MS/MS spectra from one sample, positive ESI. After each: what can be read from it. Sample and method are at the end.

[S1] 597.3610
70.067=980 / 116.071=2073 "C5H10NO2+" / 143.118=1224 "C7H15N2O+" / 171.113=1190 "C8H15N2O2+" / 183.150=7354 "C10H19N2O+" / 184.151=998 / 199.107=527 / 211.144=6978 "C11H19N2O2+" / 212.147=1583 / 213.124=584 "C10H17N2O3+" / 215.139=1866 "C10H19N2O3+" / 217.119=6689 "C9H17N2O4+" / 218.122=784 / 229.156=613 "C11H21N2O3+" / 244.129=1328 "C10H18N3O4+" / 268.166=2856 "C13H22N3O3+" / 269.168=482 / 294.182=1219 "C15H24N3O3+" / 312.192=10000 "C15H26N3O4+" / 313.195=2206 / 341.181=944 / 355.167=511 / 381.251=548 "C19H33N4O4+" / 383.230=603 "C18H31N4O5+" / 409.245=1081 "C20H33N4O5+" / 427.257=3735 / 428.259=1042 / 482.295=855.
Identity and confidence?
Ion C28H49N6O8+, likely [M+H]+ of C28H48N6O8; structure open. RT 184 s.

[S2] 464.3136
155.012=1005 / 292.300=10000 "C20H38N+" / 293.306=2321 / 294.306=666 / 310.310=2971 / 311.317=723 / 390.278=499 "C20H41NO4P+" / 446.304=649 "C23H45NO5P+" / 464.316=1024 "C23H47NO6P+ precursor".
Which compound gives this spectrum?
Ion C23H47NO6P+, likely [M+H]+ of C23H46NO6P; structure open. Likely class: Glycerophospholipids. RT 405 s.
Possible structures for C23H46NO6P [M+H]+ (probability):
0.14 CCCCCC=CCC=CCCCCCCCCNCCOP(=O)(O)OCC(O)CO (in silico)
0.86 none of these

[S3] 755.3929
86.097=585 "C5H12N+" / 167.081=598 "C8H11N2O2+" / 184.108=1000 "C8H14N3O2+" / 195.077=429 "C9H11N2O3+" / 212.103=6826 "C9H14N3O3+" / 213.106=793 / 229.155=10000 "C11H21N2O3+" / 230.158=1176 / 309.150=582 "C20H21O3+" / 316.150=762 "C13H22N3O6+" / 343.197=759 "C14H31O9+" / 413.204=578 / 423.225=515 "C20H31N4O6+" / 440.251=7124 / 441.254=1967 / 527.246=900 "C22H35N6O9+" / 755.393=776 "C33H55N8O12+ precursor".
What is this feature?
Ion C33H55N8O12+, likely [M+H]+ of C33H54N8O12; structure open. RT 198 s.

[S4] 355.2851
69.071=1129 "C5H9+" / 79.055=2155 "C6H7+" / 81.071=6606 "C6H9+" / 83.086=1312 "C6H11+" / 91.056=1671 / 93.070=3132 "C7H9+" / 95.087=10000 "C7H11+" / 97.066=1377 / 97.101=1083 "C7H13+" / 105.072=1919 / 107.086=3022 "C8H11+" / 109.102=5796 "C8H13+" / 119.088=2356 / 121.101=5054 "C9H13+" / 123.118=6138 "C9H15+" / 133.102=4949 "C10H13+" / 135.116=2258 "C10H15+" / 137.097=1429 "C9H13O+" / 137.133=1866 "C10H17+" / 147.117=3545 "C11H15+" / 149.133=2559 "C11H17+" / 161.133=2676 "C12H17+" / 163.148=2676 "C12H19+" / 175.148=2629 "C13H19+" / 245.226=4641 "C18H29+" / 246.231=1455 / 263.237=5220 "C18H31O+" / 337.274=1755 "C21H37O3+".
What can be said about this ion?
Composition C21H39O4+; not identified further. RT 454 s.

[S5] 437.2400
70.067=1935 / 86.097=1875 "C5H12N+" / 98.061=638 "C5H8NO+" / 116.071=3845 "C5H10NO2+" / 126.055=815 "C6H8NO2+" / 181.097=2803 "C9H13N2O2+" / 183.149=2141 "C10H19N2O+" / 195.113=420 "C10H15N2O2+" / 209.092=1240 "C10H13N2O3+" / 211.144=1409 "C11H19N2O2+" / 229.155=10000 "C11H21N2O3+" / 230.157=981 / 326.208=6758 "C16H28N3O4+" / 327.210=865.
Annotation?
Ion C21H33N4O6+, likely [M+H]+ of C21H32N4O6; structure open. RT 194 s.
Possible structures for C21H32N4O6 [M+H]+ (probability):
0.08 CC(C)CC(NC(=O)C1CCCN1C(=O)C1CCC(=O)N1)C(=O)N1CCCC1C(=O)O (in silico)
0.04 CCC(C)C(NC(=O)C1CCCN1C(=O)C1CCCN1C(=O)C1CCC(=O)N1)C(=O)O (in silico)
0.88 none of these

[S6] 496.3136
70.067=1088 / 86.098=556 "C5H12N+" / 116.071=1610 "C5H10NO2+" / 143.118=2086 "C7H15N2O+" / 171.112=1218 / 183.149=10000 "C10H19N2O+" / 184.153=1141 / 211.144=5483 "C11H19N2O2+" / 212.147=718 / 229.153=1399 / 268.166=3496 "C13H22N3O3+" / 269.169=690 / 326.208=1726 "C16H28N3O4+" / 327.210=419 / 353.256=477 "C18H33N4O3+".
Best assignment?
Ion C24H42N5O6+, likely [M+H]+ of C24H41N5O6; structure open. RT 214 s.

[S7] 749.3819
194.118=559 "C11H16NO2+" / 197.129=568 "C10H17N2O2+" / 229.155=1060 "C11H21N2O3+" / 230.139=880 / 261.160=1616 / 289.155=1775 / 291.170=1617 / 319.166=1477 / 360.229=592 / 388.223=2754 / 389.226=795 / 392.191=1205 / 418.234=1505 "C22H32N3O5+" / 425.276=1248 / 436.244=674 / 471.234=941 / 503.286=10000 / 504.289=3201 / 533.297=5312 / 534.300=1996 / 551.307=1689 / 552.311=687 / 713.361=8018 "C35H47F2N8O6+" / 714.363=3799 / 715.366=773 / 731.371=1584 "C35H49F2N8O7+" / 732.373=760 / 749.382=2307 "C35H51F2N8O8+ precursor".
What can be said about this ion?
Formula only (level 4): C35H50F2N8O8, [M+H]+. RT 185 s.

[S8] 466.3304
155.011=454 "C3H8O5P+" / 294.316=10000 "C20H40N+" / 295.320=3020 / 312.326=2812 "C20H42NO+" / 313.330=438 / 392.293=905 "C20H43NO4P+" / 448.321=850 "C23H47NO5P+" / 466.329=849 "C23H49NO6P+ precursor".
Best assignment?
Ion C23H49NO6P+, likely [M+H]+ of C23H48NO6P; structure open. Likely class: Glycerophospholipids. RT 433 s.
Possible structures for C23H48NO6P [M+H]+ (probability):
0.09 CCCCCCCCC=CCCCCCCCCNCCOP(=O)(O)OCC(O)CO (in silico)
0.91 none of these

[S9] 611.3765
72.082=651 "C4H10N+" / 116.071=760 "C5H10NO2+" / 169.134=1550 "C9H17N2O+" / 171.113=1858 "C8H15N2O2+" / 171.149=1006 "C9H19N2O+" / 197.129=2783 "C10H17N2O2+" / 198.132=425 / 199.108=3333 "C9H15N2O3+" / 199.144=1242 "C10H19N2O2+" / 200.111=564 / 215.139=776 "C10H19N2O3+" / 280.165=1377 "C12H20N6O2+•" / 296.197=2620 "C15H26N3O3+" / 297.200=487 / 298.176=10000 "C14H24N3O4+" / 299.180=2096 / 369.250=2134 / 370.253=563 / 379.234=659 / 395.266=772 / 397.245=8887 "C19H33N4O5+" / 398.248=2277 / 468.319=1184 "C23H42N5O5+" / 478.301=844 / 496.313=3845 "C24H42N5O6+" / 497.315=1324 / 611.378=874 "C29H51N6O8+ precursor".
What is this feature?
Ion C29H51N6O8+, likely [M+H]+ of C29H50N6O8; structure open. RT 193 s.
Possible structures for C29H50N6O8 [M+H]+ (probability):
0.19 CC(C)C(NC(=O)C(NC(=O)C1CCCN1C(=O)C(N)C(C)O)C(C)C)C(=O)NC(C(=O)N1CCCC1C(=O)O)C(C)C (in silico)
0.81 none of these

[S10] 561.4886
81.071=3755 "C6H9+" / 83.087=5010 "C6H11+" / 95.086=8306 "C7H11+" / 97.102=6108 "C7H13+" / 107.086=2932 "C8H11+" / 109.102=6450 "C8H13+" / 111.117=3494 "C8H15+" / 121.102=4382 "C9H13+" / 123.042=3386 / 123.117=3867 "C9H15+" / 133.102=7261 "C10H13+" / 135.117=4844 "C10H15+" / 137.096=2671 "C9H13O+" / 137.134=3711 "C10H17+" / 147.117=5234 "C11H15+" / 149.133=4512 "C11H17+" / 151.112=2808 "C10H15O+" / 161.132=6455 "C12H17+" / 163.149=4238 "C12H19+" / 165.128=4031 "C11H17O+" / 175.148=4121 "C13H19+" / 179.143=3884 "C12H19O+" / 189.165=3433 "C14H21+" / 245.226=9360 / 246.231=2954 / 263.237=10000 "C18H31O+" / 543.478=2698 "C36H63O3+" / 561.488=7534 "C36H65O4+ precursor".
Identity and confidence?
Composition C36H65O4+; not identified further. RT 481 s.

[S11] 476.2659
95.086=580 "C7H11+" / 123.042=466 / 165.977=706 / 167.993=446 / 194.009=4546 "C9H8NS2+" / 195.014=434 / 212.020=2128 "C9H10NOS2+" / 309.279=10000 "C20H37O2+" / 310.283=2722.
Best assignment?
Ion C27H42NO2S2+, likely [M+H]+ of C27H41NO2S2; structure open. RT 614 s.
Possible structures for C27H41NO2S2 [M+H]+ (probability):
0.22 CCCCCCCCC=CCCCCCCCC(=O)OCCSc1nc2ccccc2s1 (in silico)
0.78 none of these

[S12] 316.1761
81.070=534 "C6H9+" / 95.050=569 "C6H7O+" / 95.087=668 / 105.034=5791 "C7H5O+" / 105.072=930 / 106.047=1321 / 107.085=638 / 109.064=752 "C7H9O+" / 119.085=668 / 123.044=534 "C7H7O2+" / 123.080=915 "C8H11O+" / 133.101=955 "C10H13+" / 137.061=1449 "C8H9O2+" / 137.134=608 / 141.056=420 "C7H9O3+" / 147.117=4175 "C11H15+" / 149.060=10000 "C9H9O2+" / 150.062=1473 / 151.070=638 / 151.112=717 "C10H15O+" / 165.127=955 "C11H17O+" / 175.112=613 "C12H15O+" / 182.085=435 / 193.122=1968 "C12H17O2+" / 196.095=915 / 210.113=539 "C11H16NO3+" / 234.148=658 / 252.162=583.
Which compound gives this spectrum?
Composition C15H26NO6+; not identified further. RT 271 s.

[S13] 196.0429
109.011=8193 "C6H5S+" / 117.057=924 / 138.066=520 / 150.038=10000 "C8H8NS+" / 151.040=496 / 178.032=2198 "C9H8NOS+".
Annotation?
Ion C9H10NO2S+, likely [M+H]+ of C9H9NO2S; structure open. RT 204 s.
Possible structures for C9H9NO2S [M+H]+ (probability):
0.11 3-(2-hydroxyethyl)-1,3-benzothiazol-2-one, O=c1sc2ccccc2n1CCO
0.89 none of these

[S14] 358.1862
81.070=952 "C6H9+" / 84.045=9321 "C4H6NO+" / 91.055=833 "C7H7+" / 95.051=851 / 95.086=776 "C7H11+" / 97.064=630 / 102.055=4553 "C4H8NO2+" / 105.034=4124 "C7H5O+" / 105.071=1116 "C8H9+" / 109.064=1331 "C7H9O+" / 119.087=788 / 121.101=833 "C9H13+" / 123.081=637 "C8H11O+" / 123.117=725 "C9H15+" / 130.050=10000 "C5H8NO3+" / 131.085=693 "C10H11+" / 133.102=3784 "C10H13+" / 147.117=4602 "C11H15+" / 148.060=6670 "C5H10NO4+" / 163.076=4868 "C10H11O2+" / 165.127=2472 "C11H17O+" / 175.111=1129 / 193.121=2534 / 194.126=744 / 210.148=1589 / 248.164=2817 "C15H22NO2+" / 294.174=504.
Best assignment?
Composition C17H28NO7+; not identified further. RT 275 s.

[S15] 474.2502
81.071=550 / 95.087=1459 / 109.102=942 "C8H13+" / 123.042=1163 / 123.081=442 "C8H11O+" / 123.117=517 "C9H15+" / 136.020=406 / 137.057=597 / 165.978=1208 "C7H4NS2+" / 167.993=681 / 183.063=571 / 194.010=9077 "C9H8NS2+" / 195.012=1727 / 195.100=658 / 196.006=1022 / 197.080=987 / 207.099=402 / 209.077=705 / 212.021=4490 "C9H10NOS2+" / 213.022=428 / 307.264=10000 "C20H35O2+" / 308.266=2444.
Identity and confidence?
Ion C27H40NO2S2+, likely [M+H]+ of C27H39NO2S2; structure open. Likely class: Benzothiazoles. RT 591 s.
Possible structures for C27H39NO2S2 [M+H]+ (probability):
0.22 CCCCCC=CCC=CCCCCCCCC(=O)OCCSc1nc2ccccc2s1 (in silico)
0.78 none of these

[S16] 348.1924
110.072=1993 "C5H8N3+" / 136.051=788 "C6H6N3O+" / 302.187=10000 "C17H24N3O2+" / 303.190=1342 / 348.192=969 "C18H26N3O4+ precursor".
What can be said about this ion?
Best ion formula, uncertain: C18H26N3O4+. RT 256 s.

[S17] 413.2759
70.067=718 / 72.082=1696 "C4H10N+" / 116.071=3726 "C5H10NO2+" / 120.081=566 "C8H10N+" / 127.087=462 "C6H11N2O+" / 155.081=555 "C7H11N2O2+" / 155.118=606 "C8H15N2O+" / 171.149=10000 "C9H19N2O+" / 172.153=1051 / 173.093=1092 "C7H13N2O3+" / 199.144=6475 "C10H19N2O2+" / 200.147=768 / 215.139=1642 "C10H19N2O3+" / 229.156=489 "C11H21N2O3+" / 263.139=424 / 268.118=439 "C13H18NO5+" / 270.144=792.
Annotation?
Ion C20H37N4O5+, likely [M+H]+ of C20H36N4O5; structure open. RT 175 s.
Possible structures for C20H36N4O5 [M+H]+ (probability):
0.19 CC(C)C(N)C(=O)NC(C(=O)NC(C(=O)N1CCCC1C(=O)O)C(C)C)C(C)C (in silico)
0.81 none of these

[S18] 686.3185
70.067=422 / 167.082=956 "C8H11N2O2+" / 184.108=1168 "C8H14N3O2+" / 195.076=525 / 201.123=1002 "C9H17N2O3+" / 212.104=5405 "C9H14N3O3+" / 213.106=737 / 247.111=10000 / 248.114=1609 / 249.108=575 / 327.101=635 / 361.156=587 / 441.183=412 / 458.207=3704 / 459.210=1048.
Which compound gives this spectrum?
Ion C29H48N7O10S+, likely [M+H]+ of C29H47N7O10S; structure open. RT 190 s.

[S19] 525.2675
70.067=826 / 130.050=900 "C5H8NO3+" / 147.077=3347 "C5H11N2O3+" / 213.123=898 "C10H17N2O3+" / 215.139=592 "C10H19N2O3+" / 227.103=1121 "C10H15N2O4+" / 244.129=10000 "C10H18N3O4+" / 245.132=1454.
Identity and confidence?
Composition C23H37N6O8+; not identified further. RT 167 s.

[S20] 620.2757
70.066=757 / 116.071=1309 "C5H10NO2+" / 120.081=552 "C8H10N+" / 167.081=947 "C8H11N2O2+" / 185.092=1439 "C8H13N2O3+" / 217.134=10000 "C13H17N2O+" / 218.137=1608 / 233.096=2810 "C9H17N2O3S+" / 245.128=7314 "C14H17N2O2+" / 246.131=1381 / 261.091=2788 / 263.140=1913 "C14H19N2O3+" / 264.142=436 / 331.955=432 / 340.132=858 / 358.144=844 "C15H24N3O5S+" / 360.191=3196 "C11H30N5O6S+" / 361.195=952 / 393.972=1036 / 413.977=601 / 415.971=640 / 455.989=818 / 475.995=1230 / 477.991=1877 / 540.007=4702 / 541.009=659 / 558.016=1641.
Identity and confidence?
Ion C29H42N5O8S+, likely [M+H]+ of C29H41N5O8S; structure open. Likely class: Polypeptides. RT 212 s.
Possible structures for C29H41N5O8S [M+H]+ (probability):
0.23 CSCCC(NC(=O)C(N)CCC(=O)O)C(=O)N1CCCC1C(=O)NC(Cc1ccccc1)C(=O)N1CCCC1C(=O)O (in silico)
0.77 none of these

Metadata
Sample origin: Homo sapiens
Mass spectrometer: maXis
Sample: clinical group: preterm infant; method: C18 RP-UHPLC, positive mode, Bruker maXis; material: milk feed
Title: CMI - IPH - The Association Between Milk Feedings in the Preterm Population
